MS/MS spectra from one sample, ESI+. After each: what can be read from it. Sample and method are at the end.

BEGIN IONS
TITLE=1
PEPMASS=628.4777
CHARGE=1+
59.0496 9 C3H7O+
73.0291 12 C3H5O2+
81.0707 32 C6H9+
89.0604 14
90.9772 14
93.0704 9 C7H9+
95.0863 23 C7H11+
97.0655 12 C6H9O+
107.0863 11 C8H11+
109.0657 9 C7H9O+
109.1022 10 C8H13+
119.0857 9 C9H11+
123.0817 9
137.0972 12 C9H13O+
149.0981 31
158.9660 10
165.0923 24 C10H13O2+
167.1070 48 C10H15O2+
183.1044 30
291.1581 100 C17H23O4+
292.1646 22
309.1736 38
END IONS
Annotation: Ion formula C35H66NO8+; adduct and structure open. Likely class: Fatty Acyls. Elutes at 6.0 min.

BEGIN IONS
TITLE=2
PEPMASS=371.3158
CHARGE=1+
55.0550 5 C4H7+
57.0703 26 C4H9+
67.0550 12 C5H7+
69.0700 32 C5H9+
71.0857 15 C5H11+
81.0699 20 C6H9+
83.0855 16 C6H11+
85.0648 11 C5H9O+
85.1012 10 C6H13+
90.9773 7
95.0854 19 C7H11+
97.0647 100 C6H9O+
97.1010 18 C7H13+
98.0683 8
109.1013 21 C8H13+
111.1178 8 C8H15+
115.0753 31 C6H11O2+
121.1025 9
123.1168 9 C9H15+
125.0975 7
291.2715 6
335.2995 8
END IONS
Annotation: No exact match. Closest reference: FA 22:1 ([M+H]+ 339.3258), shifted by +31.9898 (+O2). So [M+H]+ of C22H42O4. The link is tentative. Elutes at 5.6 min.

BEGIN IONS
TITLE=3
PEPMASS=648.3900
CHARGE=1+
67.0545 20 C5H7+
69.0707 17 C5H9+
81.0699 23 C6H9+
83.0857 23 C6H11+
89.0596 21 C4H9O2+
93.0698 20 C7H9+
95.0855 29 C7H11+
97.1010 41 C7H13+
107.0854 32 C8H11+
109.1012 26 C8H13+
111.0804 21 C7H11O+
125.0961 70
135.1167 20 C10H15+
153.0910 24
189.1121 56 C9H17O4+
227.1273 100 C12H19O4+
228.1349 17
245.1415 25
255.1587 23 C14H23O4+
415.2320 17 C21H35O8+
425.2542 22 C23H37O7+
443.2644 27 C23H39O8+
END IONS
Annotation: Ion formula C32H58NO12+; adduct and structure open. Elutes at 5.0 min.

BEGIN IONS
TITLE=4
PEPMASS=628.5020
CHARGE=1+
57.0703 41 C4H9+
69.0700 8 C5H9+
71.0857 46 C5H11+
73.0649 7 C4H9O+
81.0699 10 C6H9+
83.0854 10 C6H11+
85.1011 31 C6H13+
87.0439 7 C4H7O2+
89.0596 100 C4H9O2+
90.0630 5
93.0697 6 C7H9+
95.0853 9 C7H11+
97.1010 7 C7H13+
99.0440 6 C5H7O2+
107.0854 6 C8H11+
109.1011 7 C8H13+
117.0907 6 C6H13O2+
125.0961 7
133.0859 61 C6H13O3+
177.1120 18 C8H17O4+
183.1016 7 C10H15O3+
447.3462 10
END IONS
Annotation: C32H70NO10+; most likely C32H66O10 as [M+NH4]+. No structure assigned. Elutes at 5.5 min.
Chance of each structure for C32H66O10 [M+NH4]+: CCCCCCCCCCCCCCOCCOCCOCCOCCOCCOCCOCCOCCOCCO (50%); none of these (50%)

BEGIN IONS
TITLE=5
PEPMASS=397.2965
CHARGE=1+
55.0546 16 C4H7+
57.0702 24 C4H9+
67.0545 23 C5H7+
69.0701 64 C5H9+
71.0857 19 C5H11+
79.0543 14 C6H7+
81.0699 49 C6H9+
83.0855 29 C6H11+
93.0698 16 C7H9+
95.0854 37 C7H11+
97.0647 100 C6H9O+
97.1010 28 C7H13+
107.0855 19 C8H11+
109.1012 26 C8H13+
121.1012 30
123.1169 15 C9H15+
125.0597 96 C7H9O2+
125.0961 18
135.1168 30 C10H15+
143.0702 63 C7H11O3+
219.2104 18 C16H27+
237.2208 27 C16H29O+
END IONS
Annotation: Ion formula probably C23H41O5+. Elutes at 5.2 min.

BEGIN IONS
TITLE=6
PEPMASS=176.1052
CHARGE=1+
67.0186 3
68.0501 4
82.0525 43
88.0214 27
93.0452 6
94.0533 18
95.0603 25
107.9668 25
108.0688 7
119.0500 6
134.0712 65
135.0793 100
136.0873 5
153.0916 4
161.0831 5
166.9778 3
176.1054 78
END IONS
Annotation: Ion formula C9H15NNaO+; adduct and structure open. This ion alone may not settle the call. Elutes at 6.7 min.

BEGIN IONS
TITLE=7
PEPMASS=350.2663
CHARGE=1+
89.9833 3
90.9772 6
98.0414 3
147.0045 5
163.1123 4 C11H15O+
304.2601 77 C18H35NNaO+
305.2676 19
311.1284 8
342.0474 4
350.2664 100 C19H37NNaO3+ (precursor)
END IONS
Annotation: Ion formula C19H37NNaO3+; adduct and structure open. This ion alone may not settle the call. Elutes at 7.5 min.

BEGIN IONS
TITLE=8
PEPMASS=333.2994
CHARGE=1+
57.0703 82 C4H9+
58.0738 3
69.0705 6 C5H9+
71.0857 85 C5H11+
72.0896 5
81.0706 5 C6H9+
83.0861 4 C6H11+
85.1011 53 C6H13+
86.1052 5
89.0596 100
90.0637 2
95.0864 6 C7H11+
97.1021 5 C7H13+
99.0811 2
99.1174 3
107.0702 7 C4H11O3+
107.0860 3
109.1022 4 C8H13+
125.0969 2
133.0859 21
151.0964 55 C6H15O4+
152.1016 4
END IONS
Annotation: Ion formula C19H41O4+; adduct and structure open. Elutes at 5.5 min.

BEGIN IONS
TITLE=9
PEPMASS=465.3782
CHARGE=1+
57.0702 54 C4H9+
69.0701 13 C5H9+
71.0857 56 C5H11+
81.0698 14 C6H9+
83.0854 9 C6H11+
85.1011 33 C6H13+
89.0596 100
93.0697 8 C7H9+
95.0854 15 C7H11+
97.1010 7 C7H13+
99.0440 8 C5H7O2+
99.0803 7 C6H11O+
107.0865 6 C8H11+
109.1011 9 C8H13+
111.1178 6 C8H15+
121.1011 8
123.1181 7 C9H15+
133.0859 61
177.1143 13
283.1740 11 C12H27O7+
313.2716 6
447.3501 12
END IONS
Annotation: C25H53O7+; most likely C25H52O7 as [M+H]+. No structure assigned. Elutes at 5.4 min.
Chance of each structure for C25H52O7 [M+H]+: CCCCCCCCCCCCCOCCOCCOCCOCCOCCOCCO (30%); CC(C)CCCCCCCCCCOCCOCCOCCOCCOCCOCCO (12%); none of these (58%)

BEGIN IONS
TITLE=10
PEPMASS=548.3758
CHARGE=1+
57.0703 78 C4H9+
67.0545 27 C5H7+
71.0857 56 C5H11+
81.0699 36 C6H9+
83.0855 29 C6H11+
85.1012 27 C6H13+
89.0596 100 C4H9O2+
95.0853 32 C7H11+
97.1011 61 C7H13+
107.0854 33 C8H11+
109.1010 31 C8H13+
125.0960 92
127.1118 38 C8H15O+
133.0858 57 C6H13O3+
189.1121 66 C9H17O4+
201.1485 48 C11H21O3+
227.1275 67 C12H19O4+
245.1414 24
343.2472 32 C19H35O5+
369.2262 33
371.2422 38 C20H35O6+
387.2378 30 C20H35O7+
END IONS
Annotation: Ion formula C28H54NO9+; adduct and structure open. Elutes at 5.3 min.

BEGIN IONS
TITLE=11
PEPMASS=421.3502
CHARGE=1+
57.0702 48 C4H9+
69.0701 11 C5H9+
71.0857 52 C5H11+
81.0699 14 C6H9+
83.0855 9 C6H11+
85.1011 34 C6H13+
89.0596 100
93.0700 7 C7H9+
95.0490 7 C6H7O+
95.0852 14 C7H11+
97.0648 7 C6H9O+
97.1010 9 C7H13+
107.0853 6 C8H11+
109.1011 10 C8H13+
133.0859 53
135.1182 6
152.9943 11
162.9791 11
177.1125 9
180.9894 58
237.0515 7
239.1480 17 C10H23O6+
END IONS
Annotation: C23H49O6+; most likely C23H48O6 as [M+H]+. No structure assigned. Elutes at 5.5 min.
Chance of each structure for C23H48O6 [M+H]+: 2-[2-[2-[2-(2-tridecoxyethoxy)ethoxy]ethoxy]ethoxy]ethanol, CCCCCCCCCCCCCOCCOCCOCCOCCOCCO (30%); none of these (70%)

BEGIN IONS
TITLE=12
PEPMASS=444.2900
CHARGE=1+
57.0703 30 C4H9+
71.0857 31 C5H11+
81.0699 32 C6H9+
83.0854 20 C6H11+
93.0698 26 C7H9+
95.0490 23 C6H7O+
95.0853 42 C7H11+
99.0803 34 C6H11O+
107.0854 50 C8H11+
109.1011 34 C8H13+
111.0804 20 C7H11O+
125.0961 100
127.1116 20 C8H15O+
135.1169 26 C10H15+
143.1066 25 C8H15O2+
151.1116 38 C10H15O+
163.1113 38 C11H15O+
173.1172 24 C9H17O3+
201.1485 78 C11H21O3+
227.1273 60 C12H19O4+
293.2094 45 C18H29O3+
409.2564 37 C23H37O6+
END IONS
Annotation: C23H42NO7+; most likely C23H38O7 as [M+NH4]+. No structure assigned. Elutes at 5.2 min.

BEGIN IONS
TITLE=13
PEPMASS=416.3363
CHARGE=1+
57.0703 20 C4H9+
67.0547 4
69.0700 41 C5H9+
71.0856 24 C5H11+
79.0547 4 C6H7+
81.0698 18 C6H9+
83.0862 11 C6H11+
85.1010 17 C6H13+
95.0854 26 C7H11+
97.0647 51 C6H9O+
97.1019 11 C7H13+
109.1022 14 C8H13+
115.0760 5 C6H11O2+
123.1178 5 C9H15+
125.0597 100 C7H9O2+
126.0639 8
143.0702 70 C7H11O3+
144.0746 5
239.2375 16 C16H31O+
240.2412 4
381.3063 4
399.3257 10
END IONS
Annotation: C23H46NO5+; most likely C23H42O5 as [M+NH4]+. No structure assigned. Elutes at 5.7 min.

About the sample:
Organism: Homo sapiens
Mass spectrometer: Q Exactive
Preparation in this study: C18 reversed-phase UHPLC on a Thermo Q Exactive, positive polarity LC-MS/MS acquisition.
Method: C18 RP-UHPLC, positive mode, Q Exactive
Material: feces
Dataset: ONR HumanStudy
Repository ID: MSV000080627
